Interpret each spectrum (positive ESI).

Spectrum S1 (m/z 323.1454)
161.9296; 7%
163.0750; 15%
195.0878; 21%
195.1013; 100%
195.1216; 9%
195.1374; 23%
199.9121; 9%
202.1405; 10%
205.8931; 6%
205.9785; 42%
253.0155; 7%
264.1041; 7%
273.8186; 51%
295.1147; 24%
Not annotated. RT 18.5 min.

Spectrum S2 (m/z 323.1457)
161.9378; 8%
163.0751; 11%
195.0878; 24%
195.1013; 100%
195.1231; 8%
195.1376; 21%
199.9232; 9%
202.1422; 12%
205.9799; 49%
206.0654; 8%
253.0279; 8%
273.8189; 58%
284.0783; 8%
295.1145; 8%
Not annotated. RT 18.5 min.

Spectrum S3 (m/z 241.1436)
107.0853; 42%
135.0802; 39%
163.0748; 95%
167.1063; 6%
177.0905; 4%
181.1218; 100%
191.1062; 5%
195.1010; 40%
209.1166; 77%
C13H21O4+; most likely C13H20O4 as [M+H]+. No structure assigned. RT 18.9 min.
Assigned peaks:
107.0853 C8H11+
135.0802 C9H11O+
163.0748 C10H11O2+ (C3H10O2 lost)
167.1063 C10H15O2+ (C3H6O2 lost)
177.0905 C11H13O2+ (C2H8O2 lost)
181.1218 C11H17O2+ (C2H4O2 lost)
191.1062 C12H15O2+ (CH6O2 lost)
209.1166 C12H17O3+ (CH4O lost)

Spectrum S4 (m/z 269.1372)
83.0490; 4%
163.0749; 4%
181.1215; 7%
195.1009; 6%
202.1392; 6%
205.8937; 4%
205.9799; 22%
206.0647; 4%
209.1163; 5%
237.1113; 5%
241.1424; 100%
No annotation. RT 19.0 min.

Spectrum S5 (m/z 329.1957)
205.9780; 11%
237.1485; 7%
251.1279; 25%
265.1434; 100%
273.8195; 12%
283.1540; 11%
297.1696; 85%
C17H29O6+; most likely C17H28O6 as [M+H]+. No structure assigned. RT 19.7 min.
Assigned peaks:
237.1485 C14H21O3+ (C3H8O3 lost)
251.1279 C14H19O4+ (C3H10O2 lost)
265.1434 C15H21O4+ (C2H8O2 lost)
283.1540 C15H23O5+ (C2H6O lost)
297.1696 C16H25O5+ (CH4O lost)

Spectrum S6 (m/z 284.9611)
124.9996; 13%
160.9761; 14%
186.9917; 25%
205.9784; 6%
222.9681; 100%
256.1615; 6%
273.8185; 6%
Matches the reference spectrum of Tris(2-chloroethyl) phosphate. Formula C6H12Cl3O4P, ion [M+H]+, structure C(CCl)OP(=O)(OCCCl)OCCCl. RT 19.8 min.

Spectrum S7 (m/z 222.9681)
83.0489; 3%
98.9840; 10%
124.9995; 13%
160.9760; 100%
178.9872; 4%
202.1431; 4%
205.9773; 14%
Composition C4H10Cl2O4P+; not identified further. May be an in-source fragment. RT 19.9 min.

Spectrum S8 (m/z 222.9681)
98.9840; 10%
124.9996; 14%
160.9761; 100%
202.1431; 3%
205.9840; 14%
Composition C4H10Cl2O4P+; not identified further. May be an in-source fragment. RT 19.9 min.

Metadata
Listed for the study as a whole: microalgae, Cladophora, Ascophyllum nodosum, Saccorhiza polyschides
Mass spectrometer: LTQ Orbitrap
Extract: ethyl acetate
Strain: CCAP 931-7
Material: microalgal culture extract
Title: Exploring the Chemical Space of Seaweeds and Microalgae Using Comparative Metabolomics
